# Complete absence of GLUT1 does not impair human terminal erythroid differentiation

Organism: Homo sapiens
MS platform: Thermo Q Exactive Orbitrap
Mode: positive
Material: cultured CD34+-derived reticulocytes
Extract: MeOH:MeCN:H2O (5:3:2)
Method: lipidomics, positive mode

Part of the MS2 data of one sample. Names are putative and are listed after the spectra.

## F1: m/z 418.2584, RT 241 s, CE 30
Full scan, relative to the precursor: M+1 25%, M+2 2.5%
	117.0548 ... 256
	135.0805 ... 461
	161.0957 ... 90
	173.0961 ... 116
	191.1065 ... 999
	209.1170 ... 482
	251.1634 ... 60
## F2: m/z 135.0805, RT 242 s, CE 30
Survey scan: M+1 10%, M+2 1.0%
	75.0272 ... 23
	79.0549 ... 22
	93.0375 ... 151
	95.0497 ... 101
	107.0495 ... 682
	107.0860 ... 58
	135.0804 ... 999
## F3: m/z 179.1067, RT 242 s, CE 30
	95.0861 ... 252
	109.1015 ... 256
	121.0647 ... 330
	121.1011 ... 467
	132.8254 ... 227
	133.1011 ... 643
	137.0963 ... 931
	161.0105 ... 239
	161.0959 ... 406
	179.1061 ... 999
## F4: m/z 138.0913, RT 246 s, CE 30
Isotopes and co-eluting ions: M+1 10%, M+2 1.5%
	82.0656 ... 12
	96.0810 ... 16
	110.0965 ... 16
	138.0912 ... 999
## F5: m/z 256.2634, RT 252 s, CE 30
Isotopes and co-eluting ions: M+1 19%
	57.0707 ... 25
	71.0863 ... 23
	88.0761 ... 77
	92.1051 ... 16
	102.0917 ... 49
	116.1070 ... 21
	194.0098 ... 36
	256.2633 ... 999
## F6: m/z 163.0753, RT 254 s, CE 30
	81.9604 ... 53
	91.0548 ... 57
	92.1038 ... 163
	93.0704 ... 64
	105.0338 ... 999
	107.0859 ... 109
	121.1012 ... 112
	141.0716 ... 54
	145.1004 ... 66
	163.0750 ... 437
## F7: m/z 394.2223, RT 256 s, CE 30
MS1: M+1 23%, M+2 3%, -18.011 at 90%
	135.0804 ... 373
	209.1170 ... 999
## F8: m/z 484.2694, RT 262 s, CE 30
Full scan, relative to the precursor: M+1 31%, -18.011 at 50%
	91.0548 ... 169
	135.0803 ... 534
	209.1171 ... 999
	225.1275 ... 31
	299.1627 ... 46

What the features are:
F1 (418.2584): Assigned ions: 209.1170 C12H17O3+, 191.1065 C12H15O2+, 135.0805 C9H11O+. Ion C24H36NO5+, likely [M+NH4]+ of C24H32O5; structure open. Likely class: Benzene and substituted derivatives. Estimated probability 0.99.
Candidates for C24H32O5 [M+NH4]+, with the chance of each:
- CCCOCC(O)COc1ccc(C(C)(C)c2ccc(OCC3CO3)cc2)cc1 (0.27)
- CC(C)OCC(O)COc1ccc(C(C)(C)c2ccc(OCC3CO3)cc2)cc1 (in silico) (0.16)
- other (0.57)
F2 (135.0805): Ion formula C9H11O+; adduct and structure open.
F3 (179.1067): Fragments: 137.0963 C9H13O+, 133.1011 C10H13+. Ion C11H15O2+, likely [M+H]+ of C11H14O2; structure open. Estimated probability 0.94.
Candidates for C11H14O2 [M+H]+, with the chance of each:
- 3-methyldeca-3,5,7-triene-2,9-dione, CC(=O)C=CC=CC=C(C)C(C)=O (0.06)
- 4-(4-Methoxyphenyl)-2-butanone, COc1ccc(CCC(C)=O)cc1 (0.04)
- other (0.90)
F4 (138.0913): Ion formula C8H12NO+; adduct and structure open.
Candidates, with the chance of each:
- 7-ethenyl-4-azaspiro[2.4]heptan-5-one, C=CC1CC(=O)NC12CC2 as [M+H]+ (0.28)
- 5-ethenylidene-1,4-dimethylpyrrolidin-2-one, C=C=C1C(C)CC(=O)N1C as [M+H]+ (0.04)
- 8-hydroxy-7-methyl-2,5,6,7-tetrahydro-1H-pyrrolizin-3-one, CC1CCN2C(=O)CCC12O as [M+H-H2O]+ (0.04)
- other (0.64)
F5 (256.2634): Fragment formulas: 102.0917 C5H12NO+, 88.0761 C4H10NO+. Ion C16H34NO+, likely [M+H]+ of C16H33NO; structure open. Estimated probability 0.98.
Candidates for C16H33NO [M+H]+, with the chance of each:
- Palmitamide, CCCCCCCCCCCCCCCC(N)=O (0.30)
- other (0.70)
F6 (163.0753): Main product ions: 107.0859 C8H11+, 105.0338 C7H5O+, 93.0704 C7H9+, 91.0548 C7H7+. Ion formula C10H11O2+; adduct and structure open. Estimated probability 1.00.
Candidates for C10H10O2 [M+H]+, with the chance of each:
- Allyl benzoate, C=CCOC(=O)c1ccccc1 (0.38)
- Benzoylacetone, CC(=O)CC(=O)c1ccccc1 (0.10)
- cyclopropyl benzoate, O=C(OC1CC1)c1ccccc1 (0.06)
- other (0.46)
F7 (394.2223): Assigned ions: 209.1170 C12H17O3+, 135.0804 C9H11O+. [M+NH4]+ of C21H28O6: Bisphenol A bis(2,3-dihydroxypropyl) ether, CC(C)(c1ccc(OCC(O)CO)cc1)c1ccc(OCC(O)CO)cc1. Estimated probability 0.93.
Candidates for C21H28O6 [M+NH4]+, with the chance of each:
- Bisphenol A bis(2,3-dihydroxypropyl) ether, CC(C)(c1ccc(OCC(O)CO)cc1)c1ccc(OCC(O)CO)cc1 (0.93)
- other (0.07)
F8 (484.2694): Ion C28H38NO6+, likely [M+NH4]+ of C28H34O6; structure open. Likely class: Benzene and substituted derivatives.
Candidates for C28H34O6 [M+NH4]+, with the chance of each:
- CC(C)(c1ccc(OCC(O)CO)cc1)c1ccc(OCC(O)COCc2ccccc2)cc1 (in silico) (0.22)
- other (0.78)
